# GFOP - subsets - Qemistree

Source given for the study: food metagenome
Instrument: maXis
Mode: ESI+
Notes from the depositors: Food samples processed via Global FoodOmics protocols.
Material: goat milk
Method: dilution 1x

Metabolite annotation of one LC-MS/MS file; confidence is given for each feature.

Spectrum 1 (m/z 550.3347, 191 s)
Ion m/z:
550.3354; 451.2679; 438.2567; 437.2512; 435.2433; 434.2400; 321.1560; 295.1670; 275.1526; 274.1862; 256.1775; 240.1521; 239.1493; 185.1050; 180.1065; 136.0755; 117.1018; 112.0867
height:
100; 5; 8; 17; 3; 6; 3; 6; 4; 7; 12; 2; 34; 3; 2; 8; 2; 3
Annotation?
Ion C26H44N7O6+, likely [M+H]+ of C26H43N7O6; structure open.
Peak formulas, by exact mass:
  112.0867 C5H10N3+
  117.1018 C5H13N2O+
  136.0755 C8H10NO+
  256.1775 C11H22N5O2+
  275.1526 C16H21NO3+•
  295.1670 C16H19N6+
  321.1560 C15H21N4O4+
  434.2400 C21H32N5O5+ (C5H12N2O lost)
  437.2512 C20H33N6O5+ (C6H11NO lost)
  550.3354 precursor
Ranked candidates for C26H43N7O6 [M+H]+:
  CC(C)CC(NC(=O)C(Cc1ccc(O)cc1)NC(=O)C(CCCN=C(N)N)NC(=O)C(N)C(C)C)C(=O)O 0.25
  CCC(C)C(NC(=O)C(Cc1ccc(O)cc1)NC(=O)C(CCCNC(=N)N)NC(=O)C(N)C(C)C)C(=O)O (in silico) 0.09
  not listed 0.66

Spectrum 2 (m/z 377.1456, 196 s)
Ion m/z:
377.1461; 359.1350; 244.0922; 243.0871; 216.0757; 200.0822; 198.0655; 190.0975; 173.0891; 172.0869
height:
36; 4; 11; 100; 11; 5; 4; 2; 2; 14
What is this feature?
[M+H]+, C17H20N4O6, Cc1cc2nc3c(=O)[nH]c(=O)nc-3n(CC(O)C(O)C(O)CO)c2cc1C, Riboflavin [level 2].
Peak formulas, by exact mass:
  172.0869 C10H10N3+
  198.0655 C11H8N3O+ (C6H13NO5 lost)
  200.0822 C11H10N3O+ (C6H11NO5 lost)
  359.1350 C17H19N4O5+ (H2O lost)
  377.1461 precursor

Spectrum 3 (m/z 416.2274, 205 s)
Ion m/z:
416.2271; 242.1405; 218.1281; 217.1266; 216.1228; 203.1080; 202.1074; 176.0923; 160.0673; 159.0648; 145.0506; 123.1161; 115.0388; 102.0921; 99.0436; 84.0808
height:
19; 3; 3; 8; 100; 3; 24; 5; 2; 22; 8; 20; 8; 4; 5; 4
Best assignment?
Ion C20H34NO8+, likely [M+H]+ of C20H33NO8; structure open.
Peak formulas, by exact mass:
  99.0436 C5H7O2+
  102.0921 C5H12NO+
  115.0388 C5H7O3+
  123.1161 C9H15+
  159.0648 C7H11O4+
  176.0923 C7H14NO4+
  202.1074 C9H16NO4+
  216.1228 C10H18NO4+
  416.2271 precursor
Ranked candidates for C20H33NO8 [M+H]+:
  COC(=O)CCC(=O)OCCN1C(C)(C)CC(OC(=O)CCC(=O)O)CC1(C)C (in silico) 0.17
  not listed 0.83

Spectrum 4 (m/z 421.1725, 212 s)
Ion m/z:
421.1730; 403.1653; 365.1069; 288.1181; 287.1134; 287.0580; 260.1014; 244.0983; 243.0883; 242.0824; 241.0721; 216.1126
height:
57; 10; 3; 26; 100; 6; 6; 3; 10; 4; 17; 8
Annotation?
Ion C19H25N4O7+, likely [M+H]+ of C19H24N4O7; structure open. Likely class: Pteridines and derivatives.
Peak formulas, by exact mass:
  216.1126 C12H14N3O+
  241.0721 C12H9N4O2+ (C7H16O5 lost)
  243.0883 C12H11N4O2+ (C7H14O5 lost)
  421.1730 precursor
Ranked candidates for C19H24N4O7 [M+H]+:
  Cc1cc2nc3c(=O)[nH]c(=O)nc-3n(CC(O)C(O)C(O)CO)c2cc1CCCO (in silico) 0.08
  Cc1cc2nc3c(=O)n(C(C)O)c(=O)nc-3n(CC(O)C(O)C(O)CO)c2cc1C 0.04
  not listed 0.88

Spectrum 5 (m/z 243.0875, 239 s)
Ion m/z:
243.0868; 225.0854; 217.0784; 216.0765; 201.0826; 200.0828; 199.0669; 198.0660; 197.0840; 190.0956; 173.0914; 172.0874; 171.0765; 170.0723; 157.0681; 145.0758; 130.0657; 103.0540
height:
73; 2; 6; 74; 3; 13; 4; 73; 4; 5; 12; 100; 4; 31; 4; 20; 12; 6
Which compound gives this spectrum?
C12H10N4O2, seen as [M+H]+. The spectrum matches lumichrome, Cc1cc2nc3[nH]c(=O)[nH]c(=O)c3nc2cc1C (MSI level 2).
Peak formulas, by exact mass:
  103.0540 C8H7+ (C4H4N4O2 lost)
  130.0657 C9H8N+ (C3H3N3O2 lost)
  145.0758 C9H9N2+ (C3H2N2O2 lost)
  172.0874 C10H10N3+ (C2HNO2 lost)
  198.0660 C11H8N3O+ (CH3NO lost)
  200.0828 C11H10N3O+ (HNCO lost)
  216.0765 C11H10N3O2+ (HCN lost)
  243.0868 precursor

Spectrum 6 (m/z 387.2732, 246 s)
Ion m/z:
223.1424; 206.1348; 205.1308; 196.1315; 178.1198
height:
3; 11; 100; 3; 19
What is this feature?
The ion is C20H36N4NaO2+.
Peak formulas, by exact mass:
  178.1198 C9H17NNaO+
  205.1308 C10H18N2NaO+ (C10H18N2O lost)

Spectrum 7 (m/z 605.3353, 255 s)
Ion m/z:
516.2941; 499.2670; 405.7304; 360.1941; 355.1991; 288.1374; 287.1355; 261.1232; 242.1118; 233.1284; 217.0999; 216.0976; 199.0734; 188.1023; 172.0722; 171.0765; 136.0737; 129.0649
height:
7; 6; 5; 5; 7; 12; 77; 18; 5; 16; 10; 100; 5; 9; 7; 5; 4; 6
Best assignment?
No confident match or formula.

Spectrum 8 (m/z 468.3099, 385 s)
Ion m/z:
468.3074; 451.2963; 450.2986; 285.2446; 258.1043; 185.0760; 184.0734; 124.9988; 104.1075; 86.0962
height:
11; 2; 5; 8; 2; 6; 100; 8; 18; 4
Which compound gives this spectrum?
LPC 14:0, C22H46NO7P, [M+H]+; lysophosphatidylcholine by its class-specific fragments. Branching and the place of the chain on the backbone are not determined.
Peak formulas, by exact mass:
  104.1075 C5H14NO+
  184.0734 C5H15NO4P+
  450.2986 C22H45NO6P+ (H2O lost)
  468.3074 precursor

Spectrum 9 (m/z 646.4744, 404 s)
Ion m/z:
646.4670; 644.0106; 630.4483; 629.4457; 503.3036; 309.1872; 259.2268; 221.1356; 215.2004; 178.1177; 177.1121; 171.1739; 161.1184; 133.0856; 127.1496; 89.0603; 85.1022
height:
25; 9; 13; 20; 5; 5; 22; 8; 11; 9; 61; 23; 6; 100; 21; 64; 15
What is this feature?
Ion C31H68NO12+, likely [M+NH4]+ of C31H64O12; structure open.
Peak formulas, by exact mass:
  85.1022 C6H13+
  89.0603 C4H9O2+
  133.0856 C6H13O3+
  171.1739 C11H23O+
  177.1121 C8H17O4+
  215.2004 C13H27O2+
  259.2268 C15H31O3+
  629.4457 C31H65O12+ (NH3 lost)
  646.4670 precursor
Ranked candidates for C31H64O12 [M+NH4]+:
  CCCCCCCCCOCCOCCOCCOCCOCCOCCOCCOCCOCCOCCOCCO 0.45
  not listed 0.55

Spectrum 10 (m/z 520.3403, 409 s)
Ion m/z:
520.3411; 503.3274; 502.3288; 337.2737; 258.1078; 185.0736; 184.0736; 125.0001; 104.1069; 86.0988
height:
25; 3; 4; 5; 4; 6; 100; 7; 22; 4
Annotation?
Level 3: LPC 18:2 | C26H50NO7P | [M+H]+.
Peak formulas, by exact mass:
  104.1069 C5H14NO+
  125.0001 C2H6O4P+
  184.0736 C5H15NO4P+
  337.2737 C21H37O3+ (C5H14NO4P lost)
  502.3288 C26H49NO6P+ (H2O lost)
  520.3411 precursor

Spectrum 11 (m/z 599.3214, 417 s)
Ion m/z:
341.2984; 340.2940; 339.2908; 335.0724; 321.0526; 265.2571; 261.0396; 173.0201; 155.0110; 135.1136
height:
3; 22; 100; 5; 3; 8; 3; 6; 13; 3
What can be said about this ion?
Ion C27H52O12P+, likely [M+H]+ of C27H51O12P; structure open.
Peak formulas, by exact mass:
  155.0110 C3H8O5P+
  173.0201 C3H10O6P+
  335.0724 C9H20O11P+
  339.2908 C21H39O3+

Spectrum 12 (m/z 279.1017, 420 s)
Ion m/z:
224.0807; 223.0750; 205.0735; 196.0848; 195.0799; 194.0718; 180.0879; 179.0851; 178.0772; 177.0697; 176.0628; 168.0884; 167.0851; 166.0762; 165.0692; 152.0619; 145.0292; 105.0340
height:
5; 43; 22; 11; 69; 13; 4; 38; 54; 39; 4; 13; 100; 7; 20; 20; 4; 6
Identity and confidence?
The ion is C18H15O3+.
Peak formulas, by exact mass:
  105.0340 C7H5O+ (C11H10O2 lost)
  145.0292 C9H5O2+ (C9H10O lost)
  152.0619 C12H8+•
  165.0692 C13H9+ (C5H6O3 lost)
  167.0851 C13H11+ (C5H4O3 lost)
  177.0697 C14H9+ (C4H6O3 lost)
  178.0772 C14H10+•
  179.0851 C14H11+ (C4H4O3 lost)
  194.0718 C14H10O+•
  195.0799 C14H11O+ (C4H4O2 lost)
  223.0750 C15H11O2+ (C3H4O lost)

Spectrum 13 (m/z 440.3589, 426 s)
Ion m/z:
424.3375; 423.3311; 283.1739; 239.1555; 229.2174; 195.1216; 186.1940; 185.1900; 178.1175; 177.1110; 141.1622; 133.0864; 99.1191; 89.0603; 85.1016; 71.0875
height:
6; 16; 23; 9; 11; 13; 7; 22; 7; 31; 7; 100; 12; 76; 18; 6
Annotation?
Ion C22H50NO7+, likely [M+NH4]+ of C22H46O7; structure open.
Peak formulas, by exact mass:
  85.1016 C6H13+
  89.0603 C4H9O2+
  133.0864 C6H13O3+
  185.1900 C12H25O+
  283.1739 C12H27O7+ (C10H23N lost)
  423.3311 C22H47O7+ (NH3 lost)
Ranked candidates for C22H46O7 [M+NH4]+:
  CCCCCCCCCCOCCOCCOCCOCCOCCOCCO 0.45
  CC(C)CCCCCCCOCCOCCOCCOCCOCCOCCO 0.06
  not listed 0.49

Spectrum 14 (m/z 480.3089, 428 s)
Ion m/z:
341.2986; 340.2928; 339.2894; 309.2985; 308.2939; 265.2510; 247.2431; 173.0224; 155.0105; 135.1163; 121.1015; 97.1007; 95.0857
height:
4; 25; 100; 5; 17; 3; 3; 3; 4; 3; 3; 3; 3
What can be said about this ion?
lysophosphatidylethanolamine; LPE 18:1; C23H46NO7P; [M+H]+.
Peak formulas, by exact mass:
  308.2939 C20H38NO+ (C3H9O6P lost)
  339.2894 C21H39O3+ (C2H8NO4P lost)

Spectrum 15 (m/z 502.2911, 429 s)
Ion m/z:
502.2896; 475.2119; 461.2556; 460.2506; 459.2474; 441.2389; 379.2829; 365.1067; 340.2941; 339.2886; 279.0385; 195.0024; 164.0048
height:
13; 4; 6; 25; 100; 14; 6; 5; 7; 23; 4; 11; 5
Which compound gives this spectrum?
[M+Na]+ of C23H46NO7P. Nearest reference: LPE 18:1; the fit is partial. The chain is known only by its carbons and double bonds.
Peak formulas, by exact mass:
  195.0024 C3H9NaO6P+
  379.2829 C21H40NaO4+ (C2H6NO3P lost)
  441.2389 C21H39NaO6P+ (C2H7NO lost)
  459.2474 C21H41NaO7P+ (C2H5N lost)
  502.2896 precursor

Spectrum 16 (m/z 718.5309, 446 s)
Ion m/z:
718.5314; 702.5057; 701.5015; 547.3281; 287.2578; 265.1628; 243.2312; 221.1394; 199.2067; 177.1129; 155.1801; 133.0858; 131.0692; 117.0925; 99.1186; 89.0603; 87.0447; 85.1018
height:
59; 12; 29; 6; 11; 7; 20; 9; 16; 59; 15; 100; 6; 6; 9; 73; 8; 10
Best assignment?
Ion C35H76NO13+, likely [M+NH4]+ of C35H72O13; structure open.
Peak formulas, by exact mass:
  85.1018 C6H13+
  87.0447 C4H7O2+
  89.0603 C4H9O2+
  133.0858 C6H13O3+
  155.1801 C11H23+
  177.1129 C8H17O4+
  221.1394 C10H21O5+
  243.2312 C15H31O2+
  287.2578 C17H35O3+
  701.5015 C35H73O13+ (NH3 lost)
  718.5314 precursor
Ranked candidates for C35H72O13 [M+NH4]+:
  CCCCCCCCCCCOCCOCCOCCOCCOCCOCCOCCOCCOCCOCCOCCOCCO 0.43
  not listed 0.57

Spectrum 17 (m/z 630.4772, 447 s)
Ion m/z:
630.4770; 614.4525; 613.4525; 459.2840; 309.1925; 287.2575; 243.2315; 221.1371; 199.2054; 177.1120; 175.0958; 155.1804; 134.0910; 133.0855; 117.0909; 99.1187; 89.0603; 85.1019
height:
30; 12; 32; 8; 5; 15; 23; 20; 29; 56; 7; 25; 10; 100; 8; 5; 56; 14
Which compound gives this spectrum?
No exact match. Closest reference: Polidocanol, CCCCCCCCCCCCOCCOCCOCCOCCOCCOCCOCCOCCOCCO ([M+NH4]+ 600.4681), shifted by +30.0106 (+CH2O). Ion C31H68NO11+, neutral C31H64O11. Treat the relationship as a lead only.
Peak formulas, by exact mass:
  85.1019 C6H13+
  89.0603 C4H9O2+
  117.0909 C6H13O2+
  133.0855 C6H13O3+
  175.0958 C8H15O4+
  177.1120 C8H17O4+
  199.2054 C13H27O+
  243.2315 C15H31O2+
  287.2575 C17H35O3+
  613.4525 C31H65O11+ (NH3 lost)
  630.4770 precursor

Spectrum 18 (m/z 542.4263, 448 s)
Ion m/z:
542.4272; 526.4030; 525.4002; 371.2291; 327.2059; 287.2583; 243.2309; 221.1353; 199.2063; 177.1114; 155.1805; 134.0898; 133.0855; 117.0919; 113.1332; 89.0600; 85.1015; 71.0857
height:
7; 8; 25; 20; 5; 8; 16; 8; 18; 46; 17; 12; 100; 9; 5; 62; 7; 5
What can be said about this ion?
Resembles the [M+NH4]+ spectrum of Polidocanol (CCCCCCCCCCCCOCCOCCOCCOCCOCCOCCOCCOCCOCCO, m/z 600.4681); the precursor differs by -C3H6O. So [M+NH4]+ of C27H56O9. The link is tentative.
Peak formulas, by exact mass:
  71.0857 C5H11+
  85.1015 C6H13+
  89.0600 C4H9O2+
  113.1332 C8H17+
  117.0919 C6H13O2+
  133.0855 C6H13O3+
  155.1805 C11H23+
  177.1114 C8H17O4+
  199.2063 C13H27O+
  243.2309 C15H31O2+
  371.2291 C16H35O9+ (C11H25N lost)
  525.4002 C27H57O9+ (NH3 lost)
  542.4272 precursor

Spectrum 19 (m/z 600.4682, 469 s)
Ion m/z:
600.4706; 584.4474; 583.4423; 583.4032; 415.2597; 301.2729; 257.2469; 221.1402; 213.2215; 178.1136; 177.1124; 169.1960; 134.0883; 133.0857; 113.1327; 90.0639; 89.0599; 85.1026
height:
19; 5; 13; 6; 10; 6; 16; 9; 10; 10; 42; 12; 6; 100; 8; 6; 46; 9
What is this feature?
[M+NH4]+ of C30H62O10. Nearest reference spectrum Polidocanol, CCCCCCCCCCCCOCCOCCOCCOCCOCCOCCOCCOCCOCCO; the fit is partial, so an isomer is as likely. Branching and double-bond position are not determined by this spectrum.
Peak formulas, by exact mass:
  89.0599 C4H9O2+
  113.1327 C8H17+
  133.0857 C6H13O3+
  169.1960 C12H25+
  177.1124 C8H17O4+
  213.2215 C14H29O+
  257.2469 C16H33O2+
  301.2729 C18H37O3+
  583.4423 C30H63O10+ (NH3 lost)
  600.4706 precursor

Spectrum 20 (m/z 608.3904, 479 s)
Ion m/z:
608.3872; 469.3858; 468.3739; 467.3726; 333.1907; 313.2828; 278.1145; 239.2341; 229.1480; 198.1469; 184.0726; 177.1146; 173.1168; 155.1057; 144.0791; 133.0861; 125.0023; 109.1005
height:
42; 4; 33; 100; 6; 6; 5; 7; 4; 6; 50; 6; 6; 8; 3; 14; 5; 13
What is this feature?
The ion is C30H59NO9P+.
Peak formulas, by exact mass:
  109.1005 C8H13+
  133.0861 C6H13O3+
  173.1168 C9H17O3+
  184.0726 C5H15NO4P+
  278.1145 C11H21NO5P+
  467.3726 C28H51O5+ (C2H8NO4P lost)
  608.3872 precursor

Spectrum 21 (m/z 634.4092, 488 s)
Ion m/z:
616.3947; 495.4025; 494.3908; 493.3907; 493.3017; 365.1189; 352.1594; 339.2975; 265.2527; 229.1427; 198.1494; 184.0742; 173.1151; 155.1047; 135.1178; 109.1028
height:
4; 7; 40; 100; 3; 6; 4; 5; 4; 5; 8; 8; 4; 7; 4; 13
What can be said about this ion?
The ion is C32H61NO9P+.
Peak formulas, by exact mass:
  135.1178 C10H15+
  184.0742 C5H15NO4P+
  198.1494 C11H20NO2+
  229.1427 C12H21O4+
  265.2527 C18H33O+
  493.3907 C30H53O5+ (C2H8NO4P lost)
  495.4025 C30H55O5+ (C2H6NO4P lost)

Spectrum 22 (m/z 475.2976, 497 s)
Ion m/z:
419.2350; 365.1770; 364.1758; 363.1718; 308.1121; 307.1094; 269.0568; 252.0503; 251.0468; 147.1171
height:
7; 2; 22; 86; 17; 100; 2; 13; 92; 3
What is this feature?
Ion C28H44O4P+, likely [M+H]+ of C28H43O4P; structure open.
Peak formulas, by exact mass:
  251.0468 C12H12O4P+
  307.1094 C16H20O4P+ (C12H24 lost)
  363.1718 C20H28O4P+ (C8H16 lost)
  419.2350 C24H36O4P+ (C4H8 lost)
Ranked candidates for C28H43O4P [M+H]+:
  bis(2,4-ditert-butylphenyl) hydrogen phosphate, CC(C)(C)c1ccc(OP(=O)(O)Oc2ccc(C(C)(C)C)cc2C(C)(C)C)c(C(C)(C)C)c1 0.30
  bis(2,6-ditert-butylphenyl) hydrogen phosphate, CC(C)(C)c1cccc(C(C)(C)C)c1OP(=O)(O)Oc1c(C(C)(C)C)cccc1C(C)(C)C 0.07
  CC(C)(C)CC(C)(C)c1ccc(OP(=O)(O)Oc2ccc(C(C)(C)CC(C)(C)C)cc2)cc1 0.04
  bis(3,5-ditert-butylphenyl) hydrogen phosphate, CC(C)(C)c1cc(OP(=O)(O)Oc2cc(C(C)(C)C)cc(C(C)(C)C)c2)cc(C(C)(C)C)c1 0.03
  not listed 0.56

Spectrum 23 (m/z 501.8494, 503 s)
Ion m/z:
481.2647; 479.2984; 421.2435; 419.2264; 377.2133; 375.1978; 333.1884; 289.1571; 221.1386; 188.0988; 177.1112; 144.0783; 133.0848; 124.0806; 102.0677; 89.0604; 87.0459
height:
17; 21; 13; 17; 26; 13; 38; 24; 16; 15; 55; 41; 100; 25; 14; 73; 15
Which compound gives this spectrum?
No confident match or formula.

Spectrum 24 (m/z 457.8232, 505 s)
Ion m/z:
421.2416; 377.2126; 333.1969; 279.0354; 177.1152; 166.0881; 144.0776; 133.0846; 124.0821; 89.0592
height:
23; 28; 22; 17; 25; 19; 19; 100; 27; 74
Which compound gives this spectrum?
Unassigned.

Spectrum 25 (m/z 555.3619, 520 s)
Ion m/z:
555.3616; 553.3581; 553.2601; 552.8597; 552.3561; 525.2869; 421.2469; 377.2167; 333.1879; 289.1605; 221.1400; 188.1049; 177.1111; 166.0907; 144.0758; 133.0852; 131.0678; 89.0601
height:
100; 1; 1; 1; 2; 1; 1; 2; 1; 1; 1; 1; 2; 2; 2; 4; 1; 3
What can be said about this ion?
Unassigned.

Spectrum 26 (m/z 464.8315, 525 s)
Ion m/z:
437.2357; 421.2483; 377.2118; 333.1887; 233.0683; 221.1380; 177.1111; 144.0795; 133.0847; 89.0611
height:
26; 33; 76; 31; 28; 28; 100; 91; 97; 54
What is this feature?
Unassigned.

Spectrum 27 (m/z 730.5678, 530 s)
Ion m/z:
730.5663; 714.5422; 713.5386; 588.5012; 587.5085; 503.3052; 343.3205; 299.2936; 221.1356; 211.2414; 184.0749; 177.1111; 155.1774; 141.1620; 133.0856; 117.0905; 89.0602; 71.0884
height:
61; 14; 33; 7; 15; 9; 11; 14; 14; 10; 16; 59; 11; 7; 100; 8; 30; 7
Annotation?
Ion C37H80NO12+, likely [M+NH4]+ of C37H76O12; structure open.
Peak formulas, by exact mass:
  89.0602 C4H9O2+
  117.0905 C6H13O2+
  133.0856 C6H13O3+
  184.0749 C12H10NO+
  211.2414 C15H31+
  299.2936 C19H39O2+
  343.3205 C21H43O3+
  503.3052 C22H47O12+
  713.5386 C37H77O12+ (NH3 lost)
  730.5663 precursor
Ranked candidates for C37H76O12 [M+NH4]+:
  CCCCCCCCCCCCCCCOCCOCCOCCOCCOCCOCCOCCOCCOCCOCCOCCO 0.44
  not listed 0.56

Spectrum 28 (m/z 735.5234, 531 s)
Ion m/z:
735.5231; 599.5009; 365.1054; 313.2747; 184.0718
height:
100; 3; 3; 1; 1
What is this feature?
Ion C37H76NaO12+, likely [M+Na]+ of C37H76O12; structure open. Another ion of the same compound would help confirm this.
Peak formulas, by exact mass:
  313.2747 C19H37O3+
  735.5231 precursor

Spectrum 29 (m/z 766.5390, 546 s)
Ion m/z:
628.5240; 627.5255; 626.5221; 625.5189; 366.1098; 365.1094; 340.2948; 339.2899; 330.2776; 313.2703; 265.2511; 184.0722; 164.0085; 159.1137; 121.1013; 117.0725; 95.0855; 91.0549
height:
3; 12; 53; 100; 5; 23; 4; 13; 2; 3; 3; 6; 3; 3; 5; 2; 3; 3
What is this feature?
The ion is C43H77NO8P+.
Peak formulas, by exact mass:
  121.1013 C9H13+
  339.2899 C21H39O3+
  625.5189 C41H69O4+ (C2H8NO4P lost)
